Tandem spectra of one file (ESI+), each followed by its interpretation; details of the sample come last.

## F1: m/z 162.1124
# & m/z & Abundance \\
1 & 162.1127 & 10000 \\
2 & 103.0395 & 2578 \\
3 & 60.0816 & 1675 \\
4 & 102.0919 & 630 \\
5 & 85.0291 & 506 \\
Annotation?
Composition C7H16NO3+; not identified further. (p = 1.00).
Peak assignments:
- 60.0816 = C3H10N+ loss of C4H6O3
- 85.0291 = C4H5O2+ loss of C3H11NO
- 102.0919 = C5H12NO+ loss of C2H4O2
- 103.0395 = C4H7O3+ loss of C3H9N
- 162.1127 = C7H16NO3+ precursor

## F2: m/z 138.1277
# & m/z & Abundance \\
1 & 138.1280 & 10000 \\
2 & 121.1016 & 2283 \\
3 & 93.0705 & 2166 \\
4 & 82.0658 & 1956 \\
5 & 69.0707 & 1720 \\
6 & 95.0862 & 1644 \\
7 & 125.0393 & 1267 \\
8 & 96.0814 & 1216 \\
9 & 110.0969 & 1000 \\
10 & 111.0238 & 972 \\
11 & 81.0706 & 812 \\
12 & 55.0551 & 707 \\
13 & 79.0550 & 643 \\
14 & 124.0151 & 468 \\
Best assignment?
Composition C9H16N+; not identified further. (p = 0.99).
Peak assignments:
- 55.0551 = C4H7+ loss of C5H9N
- 69.0707 = C5H9+ loss of C4H7N
- 79.0550 = C6H7+ loss of C3H9N
- 81.0706 = C6H9+ loss of C3H7N
- 82.0658 = C5H8N+ loss of C4H8
- 93.0705 = C7H9+ loss of C2H7N
- 95.0862 = C7H11+ loss of C2H5N
- 96.0814 = C6H10N+ loss of C3H6
- 110.0969 = C7H12N+ loss of C2H4
- 121.1016 = C9H13+ loss of NH3
- 138.1280 = C9H16N+ precursor

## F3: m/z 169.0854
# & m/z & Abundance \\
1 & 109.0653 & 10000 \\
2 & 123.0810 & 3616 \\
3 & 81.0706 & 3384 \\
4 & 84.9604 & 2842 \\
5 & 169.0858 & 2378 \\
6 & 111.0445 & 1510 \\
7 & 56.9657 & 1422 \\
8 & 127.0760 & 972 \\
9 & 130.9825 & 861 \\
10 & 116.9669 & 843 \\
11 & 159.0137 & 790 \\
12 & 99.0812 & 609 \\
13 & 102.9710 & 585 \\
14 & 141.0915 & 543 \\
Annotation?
Likely formula C9H12O3 ([M+H]+, ion C9H13O3+). (p = 0.90).
Peak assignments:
- 81.0706 = C6H9+ loss of C3H4O3
- 99.0812 = C6H11O+ loss of C3H2O2
- 109.0653 = C7H9O+ loss of C2H4O2
- 111.0445 = C6H7O2+ loss of C3H6O
- 123.0810 = C8H11O+ loss of CH2O2
- 127.0760 = C7H11O2+ loss of C2H2O
- 141.0915 = C8H13O2+ loss of CO
- 169.0858 = C9H13O3+ precursor
Candidates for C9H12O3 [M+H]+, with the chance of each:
- 0.18 3-methyl-2-(3-oxobutyl)-2H-furan-5-one, CC(=O)CCC1OC(=O)C=C1C
- 0.14 3,5-dimethyl-5-(2-oxopropyl)furan-2-one, CC(=O)CC1(C)C=C(C)C(=O)O1
- 0.07 CC(=O)CCC1=C(C)COC1=O (in silico)
- 0.03 CC(=O)CC1OC(=O)C(C)=C1C (in silico)
- 0.58 other

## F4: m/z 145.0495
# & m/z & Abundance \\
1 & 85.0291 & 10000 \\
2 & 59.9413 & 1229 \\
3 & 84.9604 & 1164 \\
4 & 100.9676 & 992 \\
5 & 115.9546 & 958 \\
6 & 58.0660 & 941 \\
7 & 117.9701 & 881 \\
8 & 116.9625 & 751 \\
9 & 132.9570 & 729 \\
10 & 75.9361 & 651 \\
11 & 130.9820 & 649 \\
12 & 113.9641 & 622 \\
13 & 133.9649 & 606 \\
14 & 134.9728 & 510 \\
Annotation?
Composition C6H9O4+; not identified further. (p = 0.97).
Peak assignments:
- 85.0291 = C4H5O2+ loss of C2H4O2

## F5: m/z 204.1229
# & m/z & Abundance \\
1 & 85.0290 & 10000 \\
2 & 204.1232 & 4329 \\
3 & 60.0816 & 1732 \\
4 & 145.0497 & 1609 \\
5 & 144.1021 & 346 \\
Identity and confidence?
Composition C9H18NO4+; not identified further. Class: Carboxylic acids and derivatives. (p = 1.00).
Peak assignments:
- 60.0816 = C3H10N+ loss of C6H8O4
- 85.0290 = C4H5O2+ loss of C5H13NO2
- 145.0497 = C6H9O4+ loss of C3H9N
- 204.1232 = C9H18NO4+ precursor

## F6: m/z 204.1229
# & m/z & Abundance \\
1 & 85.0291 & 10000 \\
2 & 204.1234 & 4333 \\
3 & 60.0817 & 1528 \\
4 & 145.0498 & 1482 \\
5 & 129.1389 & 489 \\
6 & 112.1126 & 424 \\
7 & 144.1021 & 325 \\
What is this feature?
Composition C9H18NO4+; not identified further. Class: Carboxylic acids and derivatives. (p = 1.00).
Peak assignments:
- 60.0817 = C3H10N+ loss of C6H8O4
- 85.0291 = C4H5O2+ loss of C5H13NO2
- 112.1126 = C7H14N+ loss of C2H4O4
- 145.0498 = C6H9O4+ loss of C3H9N
- 204.1234 = C9H18NO4+ precursor

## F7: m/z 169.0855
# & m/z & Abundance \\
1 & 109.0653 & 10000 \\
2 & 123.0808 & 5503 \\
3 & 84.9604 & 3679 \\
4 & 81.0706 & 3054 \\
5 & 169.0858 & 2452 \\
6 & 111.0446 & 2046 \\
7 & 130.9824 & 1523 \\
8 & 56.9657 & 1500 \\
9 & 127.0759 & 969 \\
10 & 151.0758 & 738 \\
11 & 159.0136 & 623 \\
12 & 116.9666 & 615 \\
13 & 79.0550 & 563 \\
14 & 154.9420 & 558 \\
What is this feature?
Likely formula C9H12O3 ([M+H]+, ion C9H13O3+). (p = 0.90).
Peak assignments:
- 79.0550 = C6H7+ loss of C3H6O3
- 81.0706 = C6H9+ loss of C3H4O3
- 109.0653 = C7H9O+ loss of C2H4O2
- 111.0446 = C6H7O2+ loss of C3H6O
- 123.0808 = C8H11O+ loss of CH2O2
- 127.0759 = C7H11O2+ loss of C2H2O
- 151.0758 = C9H11O2+ loss of H2O
- 169.0858 = C9H13O3+ precursor
Candidates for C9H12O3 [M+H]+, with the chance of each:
- 0.18 3-methyl-2-(3-oxobutyl)-2H-furan-5-one, CC(=O)CCC1OC(=O)C=C1C
- 0.14 3,5-dimethyl-5-(2-oxopropyl)furan-2-one, CC(=O)CC1(C)C=C(C)C(=O)O1
- 0.07 CC(=O)CCC1=C(C)COC1=O (in silico)
- 0.03 CC(=O)CC1OC(=O)C(C)=C1C (in silico)
- 0.58 other

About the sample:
MS platform: Q Exactive
Study design: A plate of chemical standards run on a Q Exactive to build reference MS/MS spectra for the GNPS library using the MSMS-Chooser workflow. Each well holds a different standard, so there is no experimental comparison.
Preparation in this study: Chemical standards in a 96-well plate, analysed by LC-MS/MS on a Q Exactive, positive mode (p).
This injection: run type: standard; method: Q Exactive, positive mode, LC-MS/MS
Project: MSMS-Chooser - GNPS00006
